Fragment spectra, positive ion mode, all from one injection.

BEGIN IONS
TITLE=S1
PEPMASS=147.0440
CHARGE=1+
91.0539 100 C7H7+ (loss of C2O2)
64.9270 26
119.0489 26 C8H7O+ (loss of CO)
65.0383 15 C5H5+ (loss of C4H2O2)
105.9537 5
69.9337 3
123.9642 2
END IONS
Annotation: Ion formula C9H7O2+; adduct and structure open. Estimated probability 1.00. tR 4.1 min.

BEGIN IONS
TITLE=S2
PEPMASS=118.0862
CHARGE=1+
58.0649 100 C3H8N+ (loss of C2H4O2)
59.0728 62
118.0861 29 C5H12NO2+ precursor
76.9327 7
59.9301 3
94.9434 3
END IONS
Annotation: Ion formula C5H12NO2+; adduct and structure open. Likely class: Carboxylic acids and derivatives. Estimated probability 1.00. tR 4.1 min.

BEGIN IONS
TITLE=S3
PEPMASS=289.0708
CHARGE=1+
139.0387 100 C7H7O3+ (loss of C8H6O3)
123.0437 68 C7H7O2+ (loss of C8H6O4)
147.0438 22 C9H7O2+ (loss of C6H6O4)
57.0697 16
161.0592 12 C10H9O2+ (loss of C5H4O4)
119.0491 8 C8H7O+ (loss of C7H6O5)
97.0280 6 C5H5O2+ (loss of C10H8O4)
111.0437 5 C6H7O2+ (loss of C9H6O4)
165.0545 5 C9H9O3+ (loss of C6H4O3)
71.0124 4
69.0332 4
95.0494 3
207.0643 3
END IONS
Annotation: C15H13O6+; most likely C15H12O6 as [M+H]+. No structure assigned. Estimated probability 0.78. tR 4.1 min.
Candidates, with the chance of each: 0.18 O=C1C=CC(C2Oc3cc(O)cc(O)c3CC2O)=CC1=O as [M+H]+; 0.05 Epigallocatechin, Oc1cc(O)c2c(c1)OC(c1cc(O)c(O)c(O)c1)C(O)C2 as [M+H-H2O]+; 0.03 Oc1ccc2c(c1)OC1c3c(O)cc(O)cc3OC2C1O as [M+H]+; 0.74 none of these

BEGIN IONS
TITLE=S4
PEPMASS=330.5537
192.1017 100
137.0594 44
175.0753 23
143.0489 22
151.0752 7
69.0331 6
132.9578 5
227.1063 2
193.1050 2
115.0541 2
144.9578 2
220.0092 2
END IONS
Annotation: Unassigned. tR 4.1 min.

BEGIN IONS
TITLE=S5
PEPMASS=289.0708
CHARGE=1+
135.0439 100 C8H7O2+ (loss of C7H6O4)
123.0438 57 C7H7O2+ (loss of C8H6O4)
111.0438 46 C6H7O2+ (loss of C9H6O4)
149.0232 39 C8H5O3+ (loss of C7H8O3)
107.0489 35 C7H7O+ (loss of C8H6O5)
139.0388 33 C7H7O3+ (loss of C8H6O3)
153.0181 25 C7H5O4+ (loss of C8H8O2)
151.0388 21 C8H7O3+ (loss of C7H6O3)
215.0706 19 C13H11O3+ (loss of C2H2O3)
127.0387 13 C6H7O3+ (loss of C9H6O3)
163.0389 8 C9H7O3+ (loss of C6H6O3)
65.0383 5 C5H5+
137.0232 4 C7H5O3+ (loss of C8H8O3)
167.0335 4
165.0541 4
93.0330 4
197.0592 3
231.0657 3
131.0486 3
121.0283 3
57.0696 2
95.0490 2
END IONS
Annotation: C15H13O6+; most likely C15H12O6 as [M+H]+. No structure assigned. Estimated probability 0.93. tR 4.0 min.
Candidates for C15H12O6 [M+H]+, with the chance of each: 0.12 2-(3,4-dihydroxyphenyl)-2H-chromene-3,5,7-triol, OC1=Cc2c(O)cc(O)cc2OC1c1ccc(O)c(O)c1; 0.06 Oc1ccc2c(c1)OC1c3c(O)cc(O)cc3OC2C1O; 0.05 2-(2,6-dihydroxyphenyl)-5,7-dihydroxy-4H-chromen-3-one, O=C1Cc2c(O)cc(O)cc2OC1c1c(O)cccc1O; 0.77 none of these

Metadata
Sample origin: Piper
Mass spectrometer: Orbitrap ID-X
Preparation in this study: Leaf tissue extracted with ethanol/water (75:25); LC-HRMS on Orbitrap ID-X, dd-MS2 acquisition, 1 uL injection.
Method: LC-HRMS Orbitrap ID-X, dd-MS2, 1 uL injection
Extract: ethanol/water 75:25
Material: leaf
Study: Piper Plants LC-HRMS Screening
